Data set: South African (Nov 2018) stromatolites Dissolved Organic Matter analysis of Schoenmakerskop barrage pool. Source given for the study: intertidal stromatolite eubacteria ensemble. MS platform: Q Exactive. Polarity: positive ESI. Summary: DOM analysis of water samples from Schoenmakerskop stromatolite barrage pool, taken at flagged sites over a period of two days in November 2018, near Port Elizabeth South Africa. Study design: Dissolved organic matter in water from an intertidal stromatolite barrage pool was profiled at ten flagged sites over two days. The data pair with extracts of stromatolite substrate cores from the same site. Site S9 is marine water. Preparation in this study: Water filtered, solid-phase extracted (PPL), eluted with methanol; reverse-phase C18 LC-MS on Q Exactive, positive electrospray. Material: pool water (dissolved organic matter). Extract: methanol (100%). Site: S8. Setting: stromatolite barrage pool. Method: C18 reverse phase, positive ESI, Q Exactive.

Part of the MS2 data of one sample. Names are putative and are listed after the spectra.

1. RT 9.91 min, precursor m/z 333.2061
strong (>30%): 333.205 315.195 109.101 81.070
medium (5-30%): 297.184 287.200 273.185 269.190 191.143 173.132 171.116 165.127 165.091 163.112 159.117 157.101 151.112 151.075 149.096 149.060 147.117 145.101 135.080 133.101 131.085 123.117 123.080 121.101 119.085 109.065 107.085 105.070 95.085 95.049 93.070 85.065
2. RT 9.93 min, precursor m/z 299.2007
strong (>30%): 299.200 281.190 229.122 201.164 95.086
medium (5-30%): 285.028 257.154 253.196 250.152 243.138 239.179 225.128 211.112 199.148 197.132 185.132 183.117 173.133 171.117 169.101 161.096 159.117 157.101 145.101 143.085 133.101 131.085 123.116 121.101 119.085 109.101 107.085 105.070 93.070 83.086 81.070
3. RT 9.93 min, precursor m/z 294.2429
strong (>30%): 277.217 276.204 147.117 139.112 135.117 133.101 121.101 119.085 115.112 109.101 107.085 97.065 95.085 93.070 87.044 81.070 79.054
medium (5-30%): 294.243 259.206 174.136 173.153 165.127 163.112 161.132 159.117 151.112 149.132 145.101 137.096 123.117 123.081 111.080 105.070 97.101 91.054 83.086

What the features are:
1 (333.2061): Ion formula C20H29O4+; adduct and structure open.
Peaks: 81.070 C6H9+; 85.065 C5H9O+; 93.070 C7H9+; 95.049 C6H7O+; 95.085 C7H11+; 105.070 C8H9+; 107.085 C8H11+; 109.065 C7H9O+; 109.101 C8H13+; 119.085 C9H11+; 123.117 C9H15+; 131.085 C10H11+; 145.101 C11H13+; 147.117 C11H15+; 149.060 C9H9O2+; 149.096 C10H13O+; 151.075 C9H11O2+; 151.112 C10H15O+; 157.101 C12H13+; 159.117 C12H15+; 163.112 C11H15O+; 165.091 C10H13O2+; 165.127 C11H17O+; 171.116 C13H15+; 173.132 C13H17+; 191.143 C13H19O+; 269.190 C19H25O+; 273.185 C18H25O2+; 287.200 C19H27O2+; 297.184 C20H25O2+; 315.195 C20H27O3+; 333.205 C20H29O4+ precursor
2 (299.2007): Ion formula C20H27O2+; adduct and structure open.
Peaks: 81.070 C6H9+; 83.086 C6H11+; 93.070 C7H9+; 95.086 C7H11+; 105.070 C8H9+; 107.085 C8H11+; 109.101 C8H13+; 119.085 C9H11+; 123.116 C9H15+; 131.085 C10H11+; 143.085 C11H11+; 145.101 C11H13+; 157.101 C12H13+; 159.117 C12H15+; 161.096 C11H13O+; 169.101 C13H13+; 171.117 C13H15+; 173.133 C13H17+; 183.117 C14H15+; 185.132 C14H17+; 197.132 C15H17+; 199.148 C15H19+; 201.164 C15H21+; 211.112 C15H15O+; 225.128 C16H17O+; 229.122 C15H17O2+; 239.179 C18H23+; 243.138 C16H19O2+; 253.196 C19H25+; 257.154 C17H21O2+; 281.190 C20H25O+; 299.200 C20H27O2+ precursor
Structure candidates for C20H28O3 [M+H-H2O]+, most likely first: CC(C=CC=C(C)C1C=C2C(C)(C)CCCC2(C)O1)=CC(=O)O (7%); hydroxyretinoate, CC(C=CC1=C(C)C(O)CCC1(C)C)=CC=CC(C)=CC(=O)O (6%); none of these (87%)
3 (294.2429): Ion formula C18H32NO2+; adduct and structure open.
Peaks: 79.054 C6H7+; 81.070 C6H9+; 83.086 C6H11+; 87.044 C4H7O2+; 91.054 C7H7+; 93.070 C7H9+; 95.085 C7H11+; 97.065 C6H9O+; 97.101 C7H13+; 105.070 C8H9+; 107.085 C8H11+; 109.101 C8H13+; 111.080 C7H11O+; 115.112 C7H15O+; 119.085 C9H11+; 123.117 C9H15+; 135.117 C10H15+; 137.096 C9H13O+; 139.112 C9H15O+; 145.101 C11H13+; 147.117 C11H15+; 149.132 C11H17+; 151.112 C10H15O+; 159.117 C12H15+; 161.132 C12H17+; 163.112 C11H15O+; 165.127 C11H17O+; 173.153 C10H21O2+; 259.206 C18H27O+; 277.217 C18H29O2+; 294.243 C18H32NO2+ precursor
